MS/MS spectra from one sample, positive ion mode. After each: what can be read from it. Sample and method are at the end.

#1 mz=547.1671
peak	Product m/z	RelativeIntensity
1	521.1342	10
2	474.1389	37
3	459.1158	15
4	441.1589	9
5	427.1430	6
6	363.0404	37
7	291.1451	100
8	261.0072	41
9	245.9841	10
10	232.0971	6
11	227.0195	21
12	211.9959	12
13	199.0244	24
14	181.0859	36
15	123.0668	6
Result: No annotation. Eluted at 7.5 min.

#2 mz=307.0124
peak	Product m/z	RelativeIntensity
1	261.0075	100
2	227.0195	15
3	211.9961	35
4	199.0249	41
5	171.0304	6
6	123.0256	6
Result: C11H14O4S3, [M+H]+: CSc1c(O)c(SC)c(SC)c(O)c1CC(=O)O or an isomer (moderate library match). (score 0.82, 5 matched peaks). Eluted at 7.6 min.
Peak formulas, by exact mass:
  261.0075: C10H13O2S3+ (loss of CH2O2)
  227.0195: C10H11O2S2+ (loss of CH4O2S)
  211.9961: C9H8O2S2+•
  199.0249: C9H11OS2+
  171.0304: C8H11S2+

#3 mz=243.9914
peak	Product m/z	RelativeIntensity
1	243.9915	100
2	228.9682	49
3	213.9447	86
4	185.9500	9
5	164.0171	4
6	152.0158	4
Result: Ion C9H10NOS3+, likely [M+H]+ of C9H9NOS3; structure open. Eluted at 7.5 min.
Candidates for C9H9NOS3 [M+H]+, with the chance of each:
  8% CSc1nc2ccc(O)c(SC)c2s1 (in silico)
  5% CSc1cc(O)c2nc(SC)sc2c1 (in silico)
  3% CSc1nc2c(SC)cc(O)cc2s1 (in silico)
  84% not listed
Peak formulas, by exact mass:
  243.9915: precursor
  228.9682: C8H7NOS3+•
  213.9447: C7H4NOS3+ (loss of C2H6)
  185.9500: C6H4NS3+ (loss of C3H6O)
  164.0171: C8H6NOS+ (loss of CH4S2)

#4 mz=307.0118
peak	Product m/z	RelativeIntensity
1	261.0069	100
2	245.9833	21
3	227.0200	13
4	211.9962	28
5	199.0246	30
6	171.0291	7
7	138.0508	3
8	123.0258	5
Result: C11H14O4S3, [M+H]+, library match (level 2). SMILES CSc1c(O)c(SC)c(SC)c(O)c1CC(=O)O. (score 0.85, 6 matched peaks). Eluted at 7.3 min.
Peak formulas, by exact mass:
  261.0069: C10H13O2S3+ (loss of CH2O2)
  245.9833: C9H10O2S3+•
  227.0200: C10H11O2S2+ (loss of CH4O2S)
  211.9962: C9H8O2S2+•
  199.0246: C9H11OS2+

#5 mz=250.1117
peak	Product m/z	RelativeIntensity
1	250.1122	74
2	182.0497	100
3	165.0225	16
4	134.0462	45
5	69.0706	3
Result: Ion C11H16N5S+, likely [M+H]+ of C11H15N5S; structure open. Eluted at 7.2 min.
Candidates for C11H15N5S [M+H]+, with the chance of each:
  34% N-(3-methylbut-2-enyl)-2-methylsulfanyl-7H-purin-6-amine, CSc1nc(NCC=C(C)C)c2[nH]cnc2n1
  66% not listed
Peak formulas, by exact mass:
  250.1122: precursor
  182.0497: C6H8N5S+ (loss of C5H8)
  165.0225: C6H5N4S+ (loss of C5H11N)
  134.0462: C5H4N5+

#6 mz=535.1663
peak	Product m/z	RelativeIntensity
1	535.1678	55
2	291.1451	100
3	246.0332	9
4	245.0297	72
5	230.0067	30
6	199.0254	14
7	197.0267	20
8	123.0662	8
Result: Not annotated. Eluted at 7.5 min.

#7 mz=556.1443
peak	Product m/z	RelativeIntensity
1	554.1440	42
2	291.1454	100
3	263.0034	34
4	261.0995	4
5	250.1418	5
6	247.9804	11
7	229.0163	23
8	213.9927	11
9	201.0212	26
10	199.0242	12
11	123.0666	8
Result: Not annotated. Eluted at 7.5 min.

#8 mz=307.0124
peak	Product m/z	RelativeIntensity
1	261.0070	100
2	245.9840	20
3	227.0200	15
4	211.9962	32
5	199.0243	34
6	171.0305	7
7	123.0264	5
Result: [M+H]+ of C11H14O4S3; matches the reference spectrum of CSc1c(O)c(SC)c(SC)c(O)c1CC(=O)O. Regioisomers cannot be ruled out by MS2. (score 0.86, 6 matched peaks). Eluted at 7.3 min.
Peak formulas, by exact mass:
  261.0070: C10H13O2S3+ (loss of CH2O2)
  245.9840: C9H10O2S3+•
  227.0200: C10H11O2S2+ (loss of CH4O2S)
  211.9962: C9H8O2S2+•
  199.0243: C9H11OS2+
  171.0305: C8H11S2+

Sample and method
Organism or sample type: Burkholderia cenocepacia
Mass spectrometer: impact II
Time: 24 h
Dose: 30 uM
Extract: ethyl acetate liquid-liquid
Medium: LB
Strain: J2315
Dataset: Burkholderia trimethoprim SCFM2vsLB
Tags: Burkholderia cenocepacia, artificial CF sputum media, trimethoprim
